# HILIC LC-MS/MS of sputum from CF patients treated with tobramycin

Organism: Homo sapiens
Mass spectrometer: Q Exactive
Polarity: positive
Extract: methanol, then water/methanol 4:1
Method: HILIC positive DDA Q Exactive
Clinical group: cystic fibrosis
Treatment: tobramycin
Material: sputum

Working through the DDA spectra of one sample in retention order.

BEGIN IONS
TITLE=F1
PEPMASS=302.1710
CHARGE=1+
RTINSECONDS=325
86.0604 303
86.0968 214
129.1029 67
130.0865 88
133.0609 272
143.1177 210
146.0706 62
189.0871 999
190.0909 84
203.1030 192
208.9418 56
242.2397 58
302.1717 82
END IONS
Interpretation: Ion C13H24N3O5+, likely [M+H]+ of C13H23N3O5; structure open. Class: Carboxylic acids and derivatives.
Peak formulas, by exact mass: 86.0604 C4H8NO+ | 86.0968 C5H12N+ | 129.1029 C6H13N2O+ | 130.0865 C6H12NO2+ | 133.0609 C4H9N2O3+ | 143.1177 C7H15N2O+ | 146.0706 C8H8N3+ | 189.0871 C7H13N2O4+ | 203.1030 C8H15N2O4+ loss of C5H9NO | 302.1717 precursor
Ranked candidates for C13H23N3O5 [M+H]+: CC(C)CC(N)C(=O)N1CC(O)CC1C(=O)NCC(=O)O (in silico), p=9% | CCC(C)C(N)C(=O)N1CC(O)CC1C(=O)NCC(=O)O (in silico), p=6% | not listed, p=85%

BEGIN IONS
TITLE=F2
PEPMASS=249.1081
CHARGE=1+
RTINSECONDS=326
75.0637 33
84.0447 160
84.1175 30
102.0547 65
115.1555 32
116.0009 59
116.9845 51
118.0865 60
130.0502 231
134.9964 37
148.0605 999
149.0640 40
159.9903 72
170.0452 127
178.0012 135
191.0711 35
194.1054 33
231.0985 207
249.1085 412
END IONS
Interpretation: Ion C9H17N2O6+, likely [M+H]+ of C9H16N2O6; structure open. Class: Carboxylic acids and derivatives.
Peak formulas, by exact mass: 84.0447 C4H6NO+ | 102.0547 C4H8NO2+ | 118.0865 C5H12NO2+ | 130.0502 C5H8NO3+ | 148.0605 C5H10NO4+ | 170.0452 C7H8NO4+ loss of C2H9NO2 | 231.0985 C9H15N2O5+ loss of H2O | 249.1085 precursor
Ranked candidates for C9H16N2O6 [M+H]+: 2-[(4-amino-3-hydroxybutanoyl)amino]pentanedioic acid, NCC(O)CC(=O)NC(CCC(=O)O)C(=O)O, p=13% | Thr-Glu, CC(O)C(N)C(=O)NC(CCC(=O)O)C(=O)O, p=11% | not listed, p=76%

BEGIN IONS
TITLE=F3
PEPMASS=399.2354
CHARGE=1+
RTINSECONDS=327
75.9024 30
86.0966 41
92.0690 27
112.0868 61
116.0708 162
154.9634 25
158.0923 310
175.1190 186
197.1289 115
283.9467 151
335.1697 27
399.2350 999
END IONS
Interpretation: Ion C17H31N6O5+, likely [M+H]+ of C17H30N6O5; structure open. Class: Polypeptides.
Peak formulas, by exact mass: 86.0966 C5H12N+ | 112.0868 C5H10N3+ | 116.0708 C5H10NO2+ | 158.0923 C6H12N3O2+ | 175.1190 C6H15N4O2+ | 197.1289 C10H17N2O2+ | 399.2350 precursor
Ranked candidates for C17H30N6O5 [M+H]+: CC(C)CC(NC(=O)C1CCC(=O)N1)C(=O)NC(CCCN=C(N)N)C(=O)O, p=45% | Pyroglutamylisoleucylarginine, CCC(C)C(NC(=O)C1CCC(=O)N1)C(=O)NC(CCCN=C(N)N)C(=O)O, p=12% | not listed, p=43%

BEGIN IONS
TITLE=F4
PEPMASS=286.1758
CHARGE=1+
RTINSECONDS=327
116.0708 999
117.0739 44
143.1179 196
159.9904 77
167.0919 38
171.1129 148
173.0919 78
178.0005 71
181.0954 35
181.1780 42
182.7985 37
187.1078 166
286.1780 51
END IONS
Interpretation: Ion C13H24N3O4+, likely [M+H]+ of C13H23N3O4; structure open. Class: Carboxylic acids and derivatives.
Peak formulas, by exact mass: 116.0708 C5H10NO2+ | 143.1179 C7H15N2O+ | 171.1129 C8H15N2O2+ | 173.0919 C7H13N2O3+ | 187.1078 C8H15N2O3+ loss of C5H9NO | 286.1780 precursor
Ranked candidates for C13H23N3O4 [M+H]+: Gly-Leu-Pro, CC(C)CC(NC(=O)CN)C(=O)N1CCCC1C(=O)O, p=14% | Ala-Val-Pro, CC(N)C(=O)NC(C(=O)N1CCCC1C(=O)O)C(C)C, p=9% | Gly-Ile-Pro, CCC(C)C(NC(=O)CN)C(=O)N1CCCC1C(=O)O, p=6% | CC(C)CC(N)C(=O)NCC(=O)N1CCCC1C(=O)O, p=6% | Val-Ala-Pro, CC(NC(=O)C(N)C(C)C)C(=O)N1CCCC1C(=O)O, p=3% | not listed, p=62%

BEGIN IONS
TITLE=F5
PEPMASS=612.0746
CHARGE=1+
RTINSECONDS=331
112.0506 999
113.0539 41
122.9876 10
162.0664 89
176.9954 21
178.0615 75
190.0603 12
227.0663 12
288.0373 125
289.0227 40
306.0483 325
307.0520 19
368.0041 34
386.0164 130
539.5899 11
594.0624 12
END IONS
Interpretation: Ion C18H24N5O15P2+, likely [M+H]+ of C18H23N5O15P2; structure open. Class: Pyrimidine nucleotides.
Peak formulas, by exact mass: 112.0506 C4H6N3O+ | 162.0664 C8H8N3O+ | 178.0615 C8H8N3O2+
Ranked candidates for C18H23N5O15P2 [M+H]+: Nc1ccn(C2OC3COP(=O)(O)OC4C(COP(=O)(O)OC3C2O)OC(n2ccc(=O)[nH]c2=O)C4O)c(=O)n1, p=11% | Nc1ccn(C2OC(COP(=O)(O)OC3C(CO)OC(n4ccc(=O)[nH]c4=O)C3O)C3OP(=O)(O)OC32)c(=O)n1 (in silico), p=6% | not listed, p=83%

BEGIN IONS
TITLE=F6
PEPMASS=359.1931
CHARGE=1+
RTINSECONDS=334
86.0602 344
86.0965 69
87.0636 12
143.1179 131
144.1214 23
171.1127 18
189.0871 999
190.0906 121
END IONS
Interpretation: Ion C15H27N4O6+, likely [M+H]+ of C15H26N4O6; structure open. Class: Carboxylic acids and derivatives.
Peak formulas, by exact mass: 86.0602 C4H8NO+ | 86.0965 C5H12N+ | 143.1179 C7H15N2O+ | 189.0871 C7H13N2O4+
Ranked candidates for C15H26N4O6 [M+H]+: CC(C)CC(NC(=O)CN)C(=O)N1CC(O)CC1C(=O)NCC(=O)O (in silico), p=10% | CCC(C)C(NC(=O)CN)C(=O)N1CC(O)CC1C(=O)NCC(=O)O (in silico), p=4% | not listed, p=86%

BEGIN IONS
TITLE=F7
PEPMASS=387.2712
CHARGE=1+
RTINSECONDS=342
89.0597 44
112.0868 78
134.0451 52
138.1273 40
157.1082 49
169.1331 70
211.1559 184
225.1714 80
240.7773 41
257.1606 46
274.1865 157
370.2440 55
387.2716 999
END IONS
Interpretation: Ion C17H35N6O4+, likely [M+H]+ of C17H34N6O4; structure open. Class: Polypeptides.
Peak formulas, by exact mass: 112.0868 C5H10N3+ | 134.0451 C4H8NO4+ | 138.1273 C9H16N+ | 157.1082 C6H13N4O+ | 169.1331 C9H17N2O+ | 211.1559 C10H19N4O+ | 225.1714 C11H21N4O+ | 257.1606 C11H21N4O3+ | 274.1865 C11H24N5O3+ | 370.2440 C17H32N5O4+ loss of NH3 | 387.2716 precursor
Ranked candidates for C17H34N6O4 [M+H]+: Arg-Val-Ile, CCC(C)C(NC(=O)C(NC(=O)C(N)CCCN=C(N)N)C(C)C)C(=O)O, p=26% | Arg-Val-Leu, CC(C)CC(NC(=O)C(NC(=O)C(N)CCCN=C(N)N)C(C)C)C(=O)O, p=6% | not listed, p=68%

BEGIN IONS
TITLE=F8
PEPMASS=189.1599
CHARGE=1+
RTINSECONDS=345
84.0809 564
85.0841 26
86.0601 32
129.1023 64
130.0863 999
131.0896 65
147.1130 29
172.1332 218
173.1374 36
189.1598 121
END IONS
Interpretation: Composition C9H21N2O2+; not identified further. Class: Carboxylic acids and derivatives.
Peak formulas, by exact mass: 84.0809 C5H10N+ | 129.1023 C6H13N2O+ loss of C3H8O | 130.0863 C6H12NO2+ loss of C3H9N | 172.1332 C9H18NO2+ loss of NH3 | 189.1598 precursor

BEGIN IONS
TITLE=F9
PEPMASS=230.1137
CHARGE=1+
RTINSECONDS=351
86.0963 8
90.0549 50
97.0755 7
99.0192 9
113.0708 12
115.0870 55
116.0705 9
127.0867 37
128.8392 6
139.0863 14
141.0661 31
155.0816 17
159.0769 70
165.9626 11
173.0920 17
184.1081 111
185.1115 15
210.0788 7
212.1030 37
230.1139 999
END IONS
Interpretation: Composition C9H16N3O4+; not identified further.
Peak formulas, by exact mass: 86.0963 C5H12N+ | 90.0549 C3H8NO2+ | 97.0755 C5H9N2+ | 99.0192 C3H3N2O2+ | 113.0708 C5H9N2O+ | 115.0870 C5H11N2O+ | 116.0705 C5H10NO2+ | 127.0867 C6H11N2O+ | 139.0863 C7H11N2O+ loss of C2H5NO3 | 141.0661 C6H9N2O2+ loss of C3H7NO2 | 155.0816 C7H11N2O2+ loss of C2H5NO2 | 159.0769 C6H11N2O3+ loss of C3H5NO | 173.0920 C7H13N2O3+ loss of C2H3NO | 184.1081 C8H14N3O2+ loss of CH2O2 | 212.1030 C9H14N3O3+ loss of H2O | 230.1139 precursor

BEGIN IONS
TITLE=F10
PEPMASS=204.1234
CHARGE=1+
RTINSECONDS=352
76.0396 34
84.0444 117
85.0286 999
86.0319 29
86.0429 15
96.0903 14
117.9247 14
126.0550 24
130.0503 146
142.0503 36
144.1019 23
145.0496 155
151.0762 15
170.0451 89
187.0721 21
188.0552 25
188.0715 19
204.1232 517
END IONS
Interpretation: Best structure, with high confidence: Acetylcarnitine, CC(=O)OC(CC(=O)O)C[N+](C)(C)C (C9H18NO4, [M]+).
Peak formulas, by exact mass: 84.0444 C4H6NO+ | 85.0286 C4H5O2+ acylcarnitine marker | 130.0503 C5H8NO3+ loss of C4H10O | 145.0496 C6H9O4+ (*CC(CC(=O)O)OC(C)=O) | 204.1232 precursor
Ranked candidates for C9H18NO4 [M]+: Acetylcarnitine, CC(=O)OC(CC(=O)O)C[N+](C)(C)C, p=93% | not listed, p=7%

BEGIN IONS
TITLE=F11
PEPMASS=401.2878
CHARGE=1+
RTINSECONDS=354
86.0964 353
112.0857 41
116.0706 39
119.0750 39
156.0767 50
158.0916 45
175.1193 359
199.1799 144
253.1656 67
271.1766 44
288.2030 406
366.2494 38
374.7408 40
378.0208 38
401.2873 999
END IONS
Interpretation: Ion C18H37N6O4+, likely [M+H]+ of C18H36N6O4; structure open. Class: Polypeptides.
Peak formulas, by exact mass: 86.0964 C5H12N+ | 116.0706 C5H10NO2+ | 156.0767 C6H10N3O2+ | 158.0916 C6H12N3O2+ | 175.1193 C6H15N4O2+ | 199.1799 C11H23N2O+ | 253.1656 C12H21N4O2+ | 271.1766 C12H23N4O3+ | 288.2030 C12H26N5O3+ | 366.2494 C18H32N5O3+ loss of H2O + NH3 | 401.2873 precursor

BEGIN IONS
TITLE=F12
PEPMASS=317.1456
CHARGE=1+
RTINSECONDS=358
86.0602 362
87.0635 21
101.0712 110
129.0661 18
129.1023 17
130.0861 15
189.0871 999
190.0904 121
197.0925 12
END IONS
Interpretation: Ion C12H21N4O6+, likely [M+H]+ of C12H20N4O6; structure open. Class: Carboxylic acids and derivatives.
Peak formulas, by exact mass: 86.0602 C4H8NO+ | 101.0712 C4H9N2O+ | 189.0871 C7H13N2O4+
Ranked candidates for C12H20N4O6 [M+H]+: CC(NC(=O)CN)C(=O)N1CC(O)CC1C(=O)NCC(=O)O (in silico), p=16% | not listed, p=84%

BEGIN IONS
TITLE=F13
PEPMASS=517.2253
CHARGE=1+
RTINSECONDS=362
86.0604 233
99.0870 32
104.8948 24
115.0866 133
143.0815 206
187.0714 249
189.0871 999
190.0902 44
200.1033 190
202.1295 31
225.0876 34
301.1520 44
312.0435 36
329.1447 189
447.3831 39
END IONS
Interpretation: Ion C20H33N6O10+, likely [M+H]+ of C20H32N6O10; structure open.
Peak formulas, by exact mass: 86.0604 C4H8NO+ | 115.0866 C5H11N2O+ | 143.0815 C6H11N2O2+ | 187.0714 C7H11N2O4+ | 189.0871 C7H13N2O4+ | 200.1033 C8H14N3O3+

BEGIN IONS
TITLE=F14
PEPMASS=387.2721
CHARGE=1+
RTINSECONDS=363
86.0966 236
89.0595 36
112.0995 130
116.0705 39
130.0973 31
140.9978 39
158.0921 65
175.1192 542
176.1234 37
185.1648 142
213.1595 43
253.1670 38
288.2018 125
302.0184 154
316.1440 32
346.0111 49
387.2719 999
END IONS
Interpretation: Ion C17H35N6O4+, likely [M+H]+ of C17H34N6O4; structure open. Class: Polypeptides.
Peak formulas, by exact mass: 86.0966 C5H12N+ | 116.0705 C5H10NO2+ | 130.0973 C5H12N3O+ | 158.0921 C6H12N3O2+ | 175.1192 C6H15N4O2+ | 185.1648 C10H21N2O+ | 213.1595 C11H21N2O2+ | 253.1670 C12H21N4O2+ | 387.2719 precursor
Ranked candidates for C17H34N6O4 [M+H]+: VIR, CCC(C)C(NC(=O)C(N)C(C)C)C(=O)NC(CCCN=C(N)N)C(=O)O, p=15% | valylleucylarginine, CC(C)CC(NC(=O)C(N)C(C)C)C(=O)NC(CCCN=C(N)N)C(=O)O, p=7% | isoleucylvalylarginine, CCC(C)C(N)C(=O)NC(C(=O)NC(CCCN=C(N)N)C(=O)O)C(C)C, p=4% | not listed, p=74%

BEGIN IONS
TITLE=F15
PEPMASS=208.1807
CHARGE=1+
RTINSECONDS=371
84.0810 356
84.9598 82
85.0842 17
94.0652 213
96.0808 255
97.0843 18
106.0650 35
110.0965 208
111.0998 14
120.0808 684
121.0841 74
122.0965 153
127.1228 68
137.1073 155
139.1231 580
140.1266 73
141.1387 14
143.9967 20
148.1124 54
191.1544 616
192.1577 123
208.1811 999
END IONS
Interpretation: Ion formula probably C12H22N3+. This ion alone may not settle the call.
Peak formulas, by exact mass: 84.0810 C5H10N+ | 94.0652 C6H8N+ | 96.0808 C6H10N+ | 106.0650 C7H8N+ | 110.0965 C7H12N+ loss of C5H10N2 | 120.0808 C8H10N+ loss of C4H12N2 | 122.0965 C8H12N+ loss of C4H10N2 | 127.1228 C7H15N2+ loss of C5H7N | 137.1073 C8H13N2+ loss of C4H9N | 139.1231 C8H15N2+ loss of C4H7N | 148.1124 C10H14N+ loss of C2H8N2 | 191.1544 C12H19N2+ loss of NH3 | 208.1811 precursor

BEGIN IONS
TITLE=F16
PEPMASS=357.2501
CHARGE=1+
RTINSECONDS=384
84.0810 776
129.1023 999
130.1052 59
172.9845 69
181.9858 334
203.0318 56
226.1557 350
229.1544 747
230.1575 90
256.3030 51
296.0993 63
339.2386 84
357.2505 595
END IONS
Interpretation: Ion C17H33N4O4+, likely [M+H]+ of C17H32N4O4; structure open.
Peak formulas, by exact mass: 84.0810 C5H10N+ | 129.1023 C6H13N2O+ | 226.1557 C11H20N3O2+ | 229.1544 C11H21N2O3+ | 339.2386 C17H31N4O3+ loss of H2O | 357.2505 precursor
Ranked candidates for C17H32N4O4 [M+H]+: Lys-Pro-Ile, CCC(C)C(NC(=O)C1CCCN1C(=O)C(N)CCCCN)C(=O)O, p=7% | Lys-Pro-Leu, CC(C)CC(NC(=O)C1CCCN1C(=O)C(N)CCCCN)C(=O)O, p=4% | not listed, p=89%

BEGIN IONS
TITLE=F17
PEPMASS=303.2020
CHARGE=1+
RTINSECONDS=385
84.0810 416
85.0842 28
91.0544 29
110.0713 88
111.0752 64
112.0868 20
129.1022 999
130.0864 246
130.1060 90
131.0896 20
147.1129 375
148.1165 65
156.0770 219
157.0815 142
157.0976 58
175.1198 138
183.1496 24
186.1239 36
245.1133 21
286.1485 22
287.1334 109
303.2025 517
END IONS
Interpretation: Ion C13H27N4O4+, likely [M+H]+ of C13H26N4O4; structure open. Class: Polypeptides.
Peak formulas, by exact mass: 84.0810 C5H10N+ | 110.0713 C5H8N3+ | 129.1022 C6H13N2O+ | 130.0864 C6H12NO2+ | 147.1129 C6H15N2O2+ | 156.0770 C6H10N3O2+ | 157.0976 C7H13N2O2+ | 175.1198 C6H15N4O2+ | 303.2025 precursor
Ranked candidates for C13H26N4O4 [M+H]+: glycylvalyllysine, CC(C)C(NC(=O)CN)C(=O)NC(CCCCN)C(=O)O, p=48% | not listed, p=52%

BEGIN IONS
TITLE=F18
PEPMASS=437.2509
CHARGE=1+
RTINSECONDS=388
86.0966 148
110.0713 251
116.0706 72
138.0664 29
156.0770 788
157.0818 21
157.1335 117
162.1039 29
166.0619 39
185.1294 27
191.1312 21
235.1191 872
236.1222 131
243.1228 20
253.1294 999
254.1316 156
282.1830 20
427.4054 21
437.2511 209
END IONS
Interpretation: Ion C20H33N6O5+, likely [M+H]+ of C20H32N6O5; structure open. Class: Polypeptides.
Peak formulas, by exact mass: 86.0966 C5H12N+ | 110.0713 C5H8N3+ | 116.0706 C5H10NO2+ | 156.0770 C6H10N3O2+ | 157.1335 C8H17N2O+ | 235.1191 C11H15N4O2+ | 253.1294 C11H17N4O3+ | 437.2511 precursor
Ranked candidates for C20H32N6O5 [M+H]+: CCC(C)C(NC(=O)C(C)N)C(=O)N1CCCC1C(=O)NC(Cc1cnc[nH]1)C(=O)O (in silico), p=8% | CC(C)CC(NC(=O)C(C)N)C(=O)N1CCCC1C(=O)NC(Cc1cnc[nH]1)C(=O)O (in silico), p=7% | not listed, p=85%

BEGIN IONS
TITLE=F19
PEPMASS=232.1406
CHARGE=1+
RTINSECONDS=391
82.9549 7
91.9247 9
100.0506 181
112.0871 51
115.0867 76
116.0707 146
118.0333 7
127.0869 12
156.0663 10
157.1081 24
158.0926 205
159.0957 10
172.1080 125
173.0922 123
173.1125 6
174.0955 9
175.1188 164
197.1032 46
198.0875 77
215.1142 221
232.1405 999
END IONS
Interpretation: Ion C8H18N5O3+, likely [M+H]+ of C8H17N5O3; structure open. Class: Carboxylic acids and derivatives.
Peak formulas, by exact mass: 100.0506 C3H6N3O+ | 112.0871 C5H10N3+ | 115.0867 C5H11N2O+ | 116.0707 C5H10NO2+ | 127.0869 C6H11N2O+ | 157.1081 C6H13N4O+ loss of C2H5NO2 | 158.0926 C6H12N3O2+ loss of C2H6N2O | 172.1080 C7H14N3O2+ loss of CH4N2O | 173.0922 C7H13N2O3+ loss of CH5N3 | 175.1188 C6H15N4O2+ loss of C2H3NO | 197.1032 C8H13N4O2+ loss of H2O + NH3 | 215.1142 C8H15N4O3+ loss of NH3 | 232.1405 precursor
Ranked candidates for C8H17N5O3 [M+H]+: Gly-Arg, N=C(N)NCCCC(NC(=O)CN)C(=O)O, p=44% | Arginylglycine, N=C(N)NCCCC(N)C(=O)NCC(=O)O, p=5% | not listed, p=51%

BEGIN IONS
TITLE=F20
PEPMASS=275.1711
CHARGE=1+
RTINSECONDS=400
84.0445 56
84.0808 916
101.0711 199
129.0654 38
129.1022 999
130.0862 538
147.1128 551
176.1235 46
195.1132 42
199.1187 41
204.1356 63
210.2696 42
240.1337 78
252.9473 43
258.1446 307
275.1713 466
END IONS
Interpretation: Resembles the [M+H]+ spectrum of a known compound (NC(CCCCNC(=O)CCC(N)C(=O)O)C(=O)O, m/z 276.1554); the precursor differs by +HN -O. So [M+H]+ of C11H22N4O4. The formula is firmer than the structure.
Peak formulas, by exact mass: 84.0445 C4H6NO+ | 84.0808 C5H10N+ | 101.0711 C4H9N2O+ | 129.0654 C5H9N2O2+ | 129.1022 C6H13N2O+ | 130.0862 C6H12NO2+ | 147.1128 C6H15N2O2+ | 195.1132 C10H15N2O2+ loss of CH8N2O2 | 258.1446 C11H20N3O4+ loss of NH3 | 275.1713 precursor

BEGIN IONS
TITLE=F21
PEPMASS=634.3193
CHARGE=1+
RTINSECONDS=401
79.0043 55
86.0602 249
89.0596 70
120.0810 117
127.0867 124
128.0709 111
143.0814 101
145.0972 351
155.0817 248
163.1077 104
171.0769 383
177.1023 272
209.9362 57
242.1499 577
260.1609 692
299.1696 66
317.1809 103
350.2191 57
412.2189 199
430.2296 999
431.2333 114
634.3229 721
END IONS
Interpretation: Ion C29H44N7O9+, likely [M+H]+ of C29H43N7O9; structure open. Class: Carboxylic acids and derivatives.
Peak formulas, by exact mass: 86.0602 C4H8NO+ | 89.0596 C4H9O2+ | 120.0810 C8H10N+ | 127.0867 C6H11N2O+ | 128.0709 C6H10NO2+ | 143.0814 C6H11N2O2+ | 145.0972 C6H13N2O2+ | 155.0817 C7H11N2O2+ | 163.1077 C6H15N2O3+ | 171.0769 C7H11N2O3+ | 177.1023 C10H13N2O+ | 242.1499 C11H20N3O3+ | 299.1696 C12H27O8+ | 350.2191 C17H28N5O3+ | 412.2189 C18H30N5O6+ | 430.2296 C18H32N5O7+ | 634.3229 precursor

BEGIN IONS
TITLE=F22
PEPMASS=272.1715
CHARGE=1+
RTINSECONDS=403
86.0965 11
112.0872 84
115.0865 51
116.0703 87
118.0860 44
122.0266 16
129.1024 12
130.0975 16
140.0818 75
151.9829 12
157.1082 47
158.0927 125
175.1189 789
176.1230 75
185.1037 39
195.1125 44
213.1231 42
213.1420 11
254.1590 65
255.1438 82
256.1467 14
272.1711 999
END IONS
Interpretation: Ion C11H22N5O3+, likely [M+H]+ of C11H21N5O3; structure open. Class: Carboxylic acids and derivatives.
Peak formulas, by exact mass: 112.0872 C5H10N3+ | 115.0865 C5H11N2O+ | 116.0703 C5H10NO2+ | 118.0860 C5H12NO2+ | 140.0818 C6H10N3O+ | 157.1082 C6H13N4O+ | 158.0927 C6H12N3O2+ | 175.1189 C6H15N4O2+ loss of C5H7NO | 185.1037 C7H13N4O2+ loss of C4H9NO | 195.1125 C10H15N2O2+ loss of CH7N3O | 213.1231 C10H17N2O3+ loss of CH5N3 | 272.1711 precursor
Ranked candidates for C11H21N5O3 [M+H]+: NC(N)=NCCCC(N)C(=O)N1CCCC1C(=O)O, p=45% | not listed, p=55%

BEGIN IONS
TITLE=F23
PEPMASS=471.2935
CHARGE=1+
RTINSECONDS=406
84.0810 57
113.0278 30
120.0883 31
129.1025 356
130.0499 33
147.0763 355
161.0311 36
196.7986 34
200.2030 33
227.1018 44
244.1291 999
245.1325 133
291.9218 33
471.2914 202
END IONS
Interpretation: Ion C21H39N6O6+, likely [M+H]+ of C21H38N6O6; structure open. Class: Carboxylic acids and derivatives.
Peak formulas, by exact mass: 84.0810 C5H10N+ | 129.1025 C6H13N2O+ | 147.0763 C5H11N2O3+ | 244.1291 C10H18N3O4+ | 471.2914 precursor
Ranked candidates for C21H38N6O6 [M+H]+: CC(C)C(NC(=O)C(N)CCCCN)C(=O)N1CCCC1C(=O)NC(CCC(N)=O)C(=O)O (in silico), p=20% | not listed, p=80%

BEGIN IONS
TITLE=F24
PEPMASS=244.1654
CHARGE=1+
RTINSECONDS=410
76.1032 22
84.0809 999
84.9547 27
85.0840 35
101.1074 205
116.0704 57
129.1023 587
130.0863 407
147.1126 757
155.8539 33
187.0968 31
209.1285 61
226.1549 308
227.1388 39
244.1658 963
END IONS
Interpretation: Composition C11H22N3O3+; not identified further. Class: Carboxylic acids and derivatives.
Peak formulas, by exact mass: 84.0809 C5H10N+ | 101.1074 C5H13N2+ | 116.0704 C5H10NO2+ | 129.1023 C6H13N2O+ | 130.0863 C6H12NO2+ | 147.1126 C6H15N2O2+ loss of C5H7NO | 209.1285 C11H17N2O2+ loss of H2O + NH3 | 226.1549 C11H20N3O2+ loss of H2O | 244.1658 precursor

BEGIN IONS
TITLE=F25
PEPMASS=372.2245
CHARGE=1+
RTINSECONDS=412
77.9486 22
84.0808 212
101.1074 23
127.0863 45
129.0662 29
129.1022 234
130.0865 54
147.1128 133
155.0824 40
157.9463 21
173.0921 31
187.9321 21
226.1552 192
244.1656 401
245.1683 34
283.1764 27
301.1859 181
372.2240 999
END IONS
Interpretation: Ion C16H30N5O5+, likely [M+H]+ of C16H29N5O5; structure open. Class: Polypeptides.
Peak formulas, by exact mass: 84.0808 C5H10N+ | 101.1074 C5H13N2+ | 127.0863 C6H11N2O+ | 129.0662 C5H9N2O2+ | 129.1022 C6H13N2O+ | 130.0865 C6H12NO2+ | 147.1128 C6H15N2O2+ | 155.0824 C7H11N2O2+ | 173.0921 C7H13N2O3+ | 226.1552 C11H20N3O2+ | 244.1656 C11H22N3O3+ | 283.1764 C13H23N4O3+ loss of C3H7NO2 | 372.2240 precursor
Ranked candidates for C16H29N5O5 [M+H]+: CC(N)C(=O)NCC(=O)N1CCCC1C(=O)NC(CCCCN)C(=O)O (in silico), p=24% | not listed, p=76%
